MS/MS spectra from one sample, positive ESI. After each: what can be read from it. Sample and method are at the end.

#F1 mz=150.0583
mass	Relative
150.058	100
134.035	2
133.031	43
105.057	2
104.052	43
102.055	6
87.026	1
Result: Methionine, CSCCC(N)C(=O)O; C5H11NO2S, [M+H]+. No standard was run. Class: Carboxylic acids and derivatives. tR 0.3 min.
Candidates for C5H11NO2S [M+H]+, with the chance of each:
91% Methionine, CSCCC(N)C(=O)O
9% not listed
Assigned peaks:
150.058 precursor
133.031 C5H9O2S+ loss of NH3
104.052 C4H10NS+ loss of CH2O2
102.055 C4H8NO2+ loss of CH4S

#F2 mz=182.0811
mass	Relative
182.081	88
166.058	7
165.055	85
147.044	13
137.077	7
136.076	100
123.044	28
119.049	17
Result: Level 2: Tyrosine | C9H11NO3 | [M+H]+ | NC(Cc1ccc(O)cc1)C(=O)O. tR 0.3 min.
Assigned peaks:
182.081 precursor
165.055 C9H9O3+ loss of NH3
147.044 C9H7O2+ loss of H2O + NH3
136.076 C8H10NO+ loss of CH2O2
123.044 C7H7O2+ loss of C2H5NO
119.049 C8H7O+ loss of CH5NO2

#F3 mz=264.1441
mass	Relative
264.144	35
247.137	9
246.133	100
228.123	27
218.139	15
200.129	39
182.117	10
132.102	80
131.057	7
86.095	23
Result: Likely formula C11H21NO6 ([M+H]+, ion C11H22NO6+). Class: Carboxylic acids and derivatives. tR 0.4 min.
Candidates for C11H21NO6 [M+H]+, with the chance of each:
19% CC(C)CC(NCC(=O)C(O)C(O)CO)C(=O)O
11% CC(C)CC(NCC1(O)OCC(O)C1O)C(=O)O (in silico)
4% CCC(C)C(NCC(=O)C(O)C(O)CO)C(=O)O
66% not listed
Assigned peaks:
264.144 precursor
246.133 C11H20NO5+ loss of H2O
228.123 C11H18NO4+ loss of 2 H2O
218.139 C10H20NO4+ loss of CH2O2
200.129 C10H18NO3+ loss of CH2O2 + H2O
182.117 C10H16NO2+ loss of CH6O4
132.102 C6H14NO2+

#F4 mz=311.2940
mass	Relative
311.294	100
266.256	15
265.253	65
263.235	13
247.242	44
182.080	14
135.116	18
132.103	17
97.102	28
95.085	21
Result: Likely formula C20H38O2 ([M+H]+, ion C20H39O2+). Class: Fatty Acyls. tR 0.4 min.
Assigned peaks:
311.294 precursor
265.253 C18H33O+ loss of C2H6O
247.242 C18H31+ loss of C2H8O2
135.116 C10H15+
97.102 C7H13+
95.085 C7H11+

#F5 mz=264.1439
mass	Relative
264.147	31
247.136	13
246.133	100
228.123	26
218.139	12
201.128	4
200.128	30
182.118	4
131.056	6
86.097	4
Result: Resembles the [M+H]+ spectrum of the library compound (CC(C)CC(NC(C=O)C(O)C(O)C(O)CO)C(=O)O, m/z 294.1547); the precursor differs by -CH2O. 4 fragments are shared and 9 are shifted. Likely C11H21NO6, observed as [M+H]+. The formula is firmer than the structure. tR 0.9 min.
Assigned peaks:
264.147 precursor
246.133 C11H20NO5+ loss of H2O
228.123 C11H18NO4+ loss of 2 H2O
218.139 C10H20NO4+ loss of CH2O2
200.128 C10H18NO3+ loss of CH2O2 + H2O
182.118 C10H16NO2+ loss of CH6O4
86.097 C5H12N+

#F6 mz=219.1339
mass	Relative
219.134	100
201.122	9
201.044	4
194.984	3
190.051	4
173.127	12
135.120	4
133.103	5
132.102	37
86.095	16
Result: Likely formula C9H18N2O4 ([M+H]+, ion C9H19N2O4+). Class: Carboxylic acids and derivatives. tR 1.3 min.
Candidates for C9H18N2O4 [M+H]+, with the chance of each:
35% Serylleucine, CC(C)CC(NC(=O)C(N)CO)C(=O)O
7% CC(C)CC(NC(=O)C(O)CN)C(=O)O
58% not listed
Assigned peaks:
219.134 precursor
201.122 C9H17N2O3+ loss of H2O
173.127 C8H17N2O2+ loss of CH2O2
132.102 C6H14NO2+ loss of C3H5NO2
86.095 C5H12N+

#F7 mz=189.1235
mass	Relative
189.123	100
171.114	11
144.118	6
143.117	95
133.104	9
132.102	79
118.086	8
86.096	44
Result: Likely formula C8H16N2O3 ([M+H]+, ion C8H17N2O3+). tR 1.4 min.
Candidates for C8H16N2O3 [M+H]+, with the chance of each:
17% Gly-Ile, CCC(C)C(NC(=O)CN)C(=O)O
83% not listed
Assigned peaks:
189.123 precursor
143.117 C7H15N2O+ loss of CH2O2
132.102 C6H14NO2+ loss of C2H3NO
118.086 C5H12NO2+ loss of C3H5NO
86.096 C5H12N+

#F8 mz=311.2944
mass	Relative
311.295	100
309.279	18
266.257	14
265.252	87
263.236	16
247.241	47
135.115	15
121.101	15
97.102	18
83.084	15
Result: Likely formula C20H38O2 ([M+H]+, ion C20H39O2+). tR 1.5 min.
Assigned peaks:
311.295 precursor
265.252 C18H33O+ loss of C2H6O
263.236 C18H31O+ loss of C2H8O
121.101 C9H13+
97.102 C7H13+

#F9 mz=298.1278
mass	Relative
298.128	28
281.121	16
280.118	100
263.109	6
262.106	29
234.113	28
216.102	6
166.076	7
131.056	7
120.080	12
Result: Likely formula C14H19NO6 ([M+H]+, ion C14H20NO6+). Class: Carboxylic acids and derivatives. tR 1.6 min.
Candidates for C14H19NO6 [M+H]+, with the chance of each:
24% O=C(O)C(Cc1ccccc1)NCC1(O)OCC(O)C1O
19% O=C(O)C(Cc1ccccc1)NCC(=O)C(O)C(O)CO
57% not listed
Assigned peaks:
298.128 precursor
280.118 C14H18NO5+ loss of H2O
234.113 C13H16NO3+ loss of CH2O2 + H2O
216.102 C13H14NO2+ loss of CH6O4
120.080 C8H10N+

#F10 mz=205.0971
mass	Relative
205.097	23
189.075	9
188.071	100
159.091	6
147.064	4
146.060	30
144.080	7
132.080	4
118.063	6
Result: [M+H]+ of Tryptophan (C11H12N2O2); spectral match. NC(Cc1c[nH]c2ccccc12)C(=O)O The isomer O=C(O)CNCc1c[nH]c2ccccc12 fits about as well. tR 1.7 min.
Assigned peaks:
205.097 precursor
188.071 C11H10NO2+ loss of NH3
159.091 C10H11N2+ loss of CH2O2
146.060 C9H8NO+ loss of C2H5NO
132.080 C9H10N+ loss of C2H3NO2

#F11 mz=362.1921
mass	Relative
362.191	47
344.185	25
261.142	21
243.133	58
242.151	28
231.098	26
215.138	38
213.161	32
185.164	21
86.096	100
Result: Likely formula C15H27N3O7 ([M+H]+, ion C15H28N3O7+). tR 1.7 min.
Assigned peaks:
362.191 precursor
231.098 C9H15N2O5+
215.138 C10H19N2O3+
185.164 C10H21N2O+
86.096 C5H12N+

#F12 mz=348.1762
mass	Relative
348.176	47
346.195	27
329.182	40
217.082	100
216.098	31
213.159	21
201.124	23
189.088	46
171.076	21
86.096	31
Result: Likely formula C14H25N3O7 ([M+H]+, ion C14H26N3O7+). tR 1.8 min.
Assigned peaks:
348.176 precursor
217.082 C8H13N2O5+
216.098 C8H14N3O4+
213.159 C11H21N2O2+
201.124 C9H17N2O3+
171.076 C7H11N2O3+
86.096 C5H12N+

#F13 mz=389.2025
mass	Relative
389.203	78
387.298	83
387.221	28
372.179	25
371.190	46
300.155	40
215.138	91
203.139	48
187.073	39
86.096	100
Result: Likely formula C16H28N4O7 ([M+H]+, ion C16H29N4O7+). tR 1.8 min.
Assigned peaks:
389.203 precursor
300.155 C13H22N3O5+ loss of C3H7NO2
215.138 C10H19N2O3+
203.139 C9H19N2O3+
187.073 C10H9N3O+•
86.096 C5H12N+

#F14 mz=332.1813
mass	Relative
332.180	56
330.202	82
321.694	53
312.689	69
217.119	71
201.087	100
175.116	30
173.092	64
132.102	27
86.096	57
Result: Likely formula C14H25N3O6 ([M+H]+, ion C14H26N3O6+). tR 1.9 min.
Candidates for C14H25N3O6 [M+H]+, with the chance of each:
7% Glu-Ala-Leu, CC(C)CC(NC(=O)C(C)NC(=O)C(N)CCC(=O)O)C(=O)O
4% Glu-Ala-Ile, CCC(C)C(NC(=O)C(C)NC(=O)C(N)CCC(=O)O)C(=O)O
89% not listed
Assigned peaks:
332.180 precursor
217.119 C9H17N2O4+
201.087 C8H13N2O4+
173.092 C7H13N2O3+
132.102 C6H14NO2+
86.096 C5H12N+

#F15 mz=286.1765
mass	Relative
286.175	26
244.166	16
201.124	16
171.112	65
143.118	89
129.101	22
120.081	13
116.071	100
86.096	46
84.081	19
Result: Likely formula C13H23N3O4 ([M+H]+, ion C13H24N3O4+). tR 2.1 min.
Candidates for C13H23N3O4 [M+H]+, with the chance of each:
26% Gly-Leu-Pro, CC(C)CC(NC(=O)CN)C(=O)N1CCCC1C(=O)O
11% Gly-Ile-Pro, CCC(C)C(NC(=O)CN)C(=O)N1CCCC1C(=O)O
5% CC(C)CC(N)C(=O)NCC(=O)N1CCCC1C(=O)O
58% not listed
Assigned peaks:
286.175 precursor
244.166 C11H22N3O3+ loss of C2H2O
171.112 C8H15N2O2+
143.118 C7H15N2O+
120.081 C8H10N+
116.071 C5H10NO2+
86.096 C5H12N+
84.081 C5H10N+

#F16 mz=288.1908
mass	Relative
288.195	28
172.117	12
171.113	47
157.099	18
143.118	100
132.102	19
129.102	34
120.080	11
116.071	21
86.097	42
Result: Likely formula C13H25N3O4 ([M+H]+, ion C13H26N3O4+). tR 2.1 min.
Candidates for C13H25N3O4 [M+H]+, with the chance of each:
17% Gly-Ile-Val, CCC(C)C(NC(=O)CN)C(=O)NC(C(=O)O)C(C)C
9% Gly-Leu-Val, CC(C)CC(NC(=O)CN)C(=O)NC(C(=O)O)C(C)C
3% Gly-Val-Ile, CCC(C)C(NC(=O)C(NC(=O)CN)C(C)C)C(=O)O
71% not listed
Assigned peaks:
171.113 C8H15N2O2+
143.118 C7H15N2O+
132.102 C6H14NO2+
129.102 C6H13N2O+
120.080 C8H10N+
116.071 C5H10NO2+
86.097 C5H12N+

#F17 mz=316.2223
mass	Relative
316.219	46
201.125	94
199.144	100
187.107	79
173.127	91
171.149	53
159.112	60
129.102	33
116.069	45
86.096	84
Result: Likely formula C15H29N3O4 ([M+H]+, ion C15H30N3O4+). tR 2.1 min.
Assigned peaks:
199.144 C10H19N2O2+
187.107 C8H15N2O3+
173.127 C8H17N2O2+
171.149 C9H19N2O+
129.102 C6H13N2O+
86.096 C5H12N+

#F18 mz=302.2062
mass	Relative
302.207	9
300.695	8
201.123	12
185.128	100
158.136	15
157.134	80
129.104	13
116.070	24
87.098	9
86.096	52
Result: Likely formula C14H27N3O4 ([M+H]+, ion C14H28N3O4+). tR 2.1 min.
Candidates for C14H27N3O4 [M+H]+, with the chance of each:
6% Ala-Ile-Val, CCC(C)C(NC(=O)C(C)N)C(=O)NC(C(=O)O)C(C)C
4% Ala-Leu-Val, CC(C)CC(NC(=O)C(C)N)C(=O)NC(C(=O)O)C(C)C
90% not listed
Assigned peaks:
302.207 precursor
201.123 C9H17N2O3+
185.128 C9H17N2O2+
157.134 C8H17N2O+
116.070 C5H10NO2+
86.096 C5H12N+

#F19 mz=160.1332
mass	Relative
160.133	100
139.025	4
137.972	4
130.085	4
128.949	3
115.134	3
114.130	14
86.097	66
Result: The ion is C8H18NO2+. Class: Carboxylic acids and derivatives. tR 2.2 min.
Assigned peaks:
160.133 precursor
130.085 C6H12NO2+ loss of C2H6
86.097 C5H12N+ loss of C3H6O2

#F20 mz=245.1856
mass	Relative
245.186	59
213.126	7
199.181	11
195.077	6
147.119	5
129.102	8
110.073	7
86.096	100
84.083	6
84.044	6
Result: Likely formula C12H24N2O3 ([M+H]+, ion C12H25N2O3+). Class: Carboxylic acids and derivatives. tR 2.2 min.
Candidates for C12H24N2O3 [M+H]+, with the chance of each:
10% Leucylleucine, CC(C)CC(N)C(=O)NC(CC(C)C)C(=O)O
7% H-Leu-Ile-OH, CCC(C)C(NC(=O)C(N)CC(C)C)C(=O)O
5% H-Ile-Leu-OH, CCC(C)C(N)C(=O)NC(CC(C)C)C(=O)O
78% not listed
Assigned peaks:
245.186 precursor
199.181 C11H23N2O+ loss of CH2O2
129.102 C6H13N2O+
86.096 C5H12N+
84.044 C4H6NO+

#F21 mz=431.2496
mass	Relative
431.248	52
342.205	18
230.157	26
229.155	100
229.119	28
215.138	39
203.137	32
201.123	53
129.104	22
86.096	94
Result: Likely formula C19H34N4O7 ([M+H]+, ion C19H35N4O7+). tR 2.5 min.
Assigned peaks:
431.248 precursor
342.205 C19H26N4O2+•
229.155 C11H21N2O3+
229.119 C10H17N2O4+
215.138 C10H19N2O3+
201.123 C9H17N2O3+
86.096 C5H12N+

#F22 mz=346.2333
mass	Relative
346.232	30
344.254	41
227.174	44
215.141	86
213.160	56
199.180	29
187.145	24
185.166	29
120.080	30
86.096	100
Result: Likely formula C16H31N3O5 ([M+H]+, ion C16H32N3O5+). tR 2.6 min.
Assigned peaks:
346.232 precursor
215.141 C13H17N3+•
213.160 C11H21N2O2+
199.180 C11H23N2O+
187.145 C9H19N2O2+
120.080 C8H10N+
86.096 C5H12N+

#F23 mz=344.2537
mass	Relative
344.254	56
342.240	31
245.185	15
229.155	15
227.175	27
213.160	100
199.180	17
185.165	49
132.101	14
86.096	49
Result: Likely formula C17H33N3O4 ([M+H]+, ion C17H34N3O4+). tR 2.8 min.
Assigned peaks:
344.254 precursor
229.155 C11H21N2O3+
227.175 C12H23N2O2+
213.160 C11H21N2O2+
199.180 C11H23N2O+
185.165 C10H21N2O+
132.101 C6H14NO2+
86.096 C5H12N+

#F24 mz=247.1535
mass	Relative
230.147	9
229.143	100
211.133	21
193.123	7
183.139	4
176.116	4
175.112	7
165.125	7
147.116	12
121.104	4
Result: The ion is C12H23O5+. Another ion of the same compound would help confirm this. tR 3.3 min.
Assigned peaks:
229.143 C12H21O4+ loss of H2O
211.133 C12H19O3+ loss of 2 H2O
175.112 C12H15O+ loss of H8O4
147.116 C11H15+

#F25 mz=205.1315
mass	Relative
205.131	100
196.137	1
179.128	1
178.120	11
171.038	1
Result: The ion is C10H18N2NaO+. tR 3.4 min.
Assigned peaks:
205.131 precursor
178.120 C9H17NNaO+ loss of HCN

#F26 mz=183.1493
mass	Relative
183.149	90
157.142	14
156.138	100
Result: Likely formula C10H18N2O ([M+H]+, ion C10H19N2O+). tR 3.4 min.
Assigned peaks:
183.149 precursor
156.138 C9H18NO+ loss of HCN

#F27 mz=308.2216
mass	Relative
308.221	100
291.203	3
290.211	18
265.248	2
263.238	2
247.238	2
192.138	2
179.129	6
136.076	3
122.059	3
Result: The ion is C18H30NO3+. tR 4.1 min.
Assigned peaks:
308.221 precursor
290.211 C18H28NO2+ loss of H2O
192.138 C12H18NO+
136.076 C8H10NO+
122.059 C7H8NO+

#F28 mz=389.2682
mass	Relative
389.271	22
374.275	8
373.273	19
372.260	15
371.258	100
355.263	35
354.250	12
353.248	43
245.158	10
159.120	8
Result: The ion is C24H37O4+. Class: Steroids and steroid derivatives. tR 4.6 min.
Assigned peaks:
389.271 precursor
371.258 C24H35O3+ loss of H2O
353.248 C24H33O2+ loss of 2 H2O

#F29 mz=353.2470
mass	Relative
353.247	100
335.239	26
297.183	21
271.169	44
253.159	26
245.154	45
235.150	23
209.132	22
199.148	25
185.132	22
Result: The ion is C24H33O2+. tR 5.1 min.
Assigned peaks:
353.247 precursor
271.169 C18H23O2+ loss of C6H10
253.159 C18H21O+
245.154 C16H21O2+
209.132 C16H17+
199.148 C15H19+
185.132 C14H17+

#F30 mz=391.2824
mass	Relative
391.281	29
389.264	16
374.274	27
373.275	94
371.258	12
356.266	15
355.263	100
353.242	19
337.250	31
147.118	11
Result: The ion is C24H39O4+. tR 6.2 min.
Assigned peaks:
391.281 precursor
373.275 C24H37O3+ loss of H2O
355.263 C24H35O2+ loss of 2 H2O
147.118 C11H15+

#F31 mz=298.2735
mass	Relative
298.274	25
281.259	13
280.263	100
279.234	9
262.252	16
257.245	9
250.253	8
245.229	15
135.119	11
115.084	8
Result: The ion is C18H36NO2+. tR 6.3 min.
Assigned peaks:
298.274 precursor
280.263 C18H34NO+ loss of H2O
262.252 C18H32N+ loss of 2 H2O
250.253 C17H32N+ loss of CH4O2

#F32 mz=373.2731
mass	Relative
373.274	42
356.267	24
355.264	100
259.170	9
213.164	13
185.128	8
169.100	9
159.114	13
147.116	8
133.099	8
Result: The ion is C24H37O3+. Class: Steroids and steroid derivatives. tR 6.4 min.
Assigned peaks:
373.274 precursor
355.264 C24H35O2+ loss of H2O
213.164 C16H21+
169.100 C13H13+

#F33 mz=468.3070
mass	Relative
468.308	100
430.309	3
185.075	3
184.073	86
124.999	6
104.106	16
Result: lysophosphatidylcholine; LPC 14:0; C22H46NO7P; [M+H]+. tR 6.6 min.
Assigned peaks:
468.308 precursor
184.073 C5H15NO4P+
124.999 C2H6O4P+
104.106 C5H14NO+

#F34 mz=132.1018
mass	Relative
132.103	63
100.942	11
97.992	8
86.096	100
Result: Likely formula C6H13NO2 ([M+H]+, ion C6H14NO2+). Class: Carboxylic acids and derivatives. tR 6.9 min.
Candidates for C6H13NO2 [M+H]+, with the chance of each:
30% Isoleucine, CCC(C)C(N)C(=O)O
5% Leucine, CC(C)CC(N)C(=O)O
65% not listed
Assigned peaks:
132.103 precursor
86.096 C5H12N+ loss of CH2O2

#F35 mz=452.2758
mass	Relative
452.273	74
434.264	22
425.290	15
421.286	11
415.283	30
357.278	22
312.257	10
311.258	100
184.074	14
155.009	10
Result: Precursor ion composition C21H43NO7P+; no structure assigned. tR 6.9 min.
Assigned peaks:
452.273 precursor
311.258 C19H35O3+
184.074 C5H15NO4P+

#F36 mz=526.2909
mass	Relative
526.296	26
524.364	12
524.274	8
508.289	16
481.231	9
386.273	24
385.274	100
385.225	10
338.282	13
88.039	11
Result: [M+H]+ of LPE 22:6, C27H44NO7P (rule-based lipid annotation). The chain is known only by its carbons and double bonds. tR 7.1 min.
Assigned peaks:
526.296 precursor
385.274 C25H37O3+
385.225 C23H31NO4+•
88.039 C3H6NO2+

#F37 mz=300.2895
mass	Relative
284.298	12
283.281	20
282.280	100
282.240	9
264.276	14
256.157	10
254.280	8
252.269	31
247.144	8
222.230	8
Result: The ion is C18H38NO2+. tR 7.1 min.
Assigned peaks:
282.280 C18H36NO+ loss of H2O
252.269 C17H34N+ loss of CH4O2

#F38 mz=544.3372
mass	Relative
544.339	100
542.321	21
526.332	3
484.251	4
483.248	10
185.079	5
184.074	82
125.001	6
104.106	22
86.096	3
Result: LPC 20:4, C28H50NO7P, [M+H]+; lysophosphatidylcholine by its class-specific fragments. The chain is known only by its carbons and double bonds. tR 7.2 min.
Assigned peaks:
544.339 precursor
184.074 C5H15NO4P+
125.001 C2H6O4P+
104.106 C5H14NO+

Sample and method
Source: Mus musculus
MS platform: maXis
Study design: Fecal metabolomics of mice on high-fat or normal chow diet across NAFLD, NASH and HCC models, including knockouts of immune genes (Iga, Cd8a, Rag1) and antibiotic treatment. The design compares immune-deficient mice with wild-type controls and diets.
Antibiotics: none
Time: 11 months
Treatment: high-fat diet
Extract: ethanol-water (9:1)
Material: feces
Method: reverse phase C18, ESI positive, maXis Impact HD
Health: HCC
Strain: C57Bl/6
Project: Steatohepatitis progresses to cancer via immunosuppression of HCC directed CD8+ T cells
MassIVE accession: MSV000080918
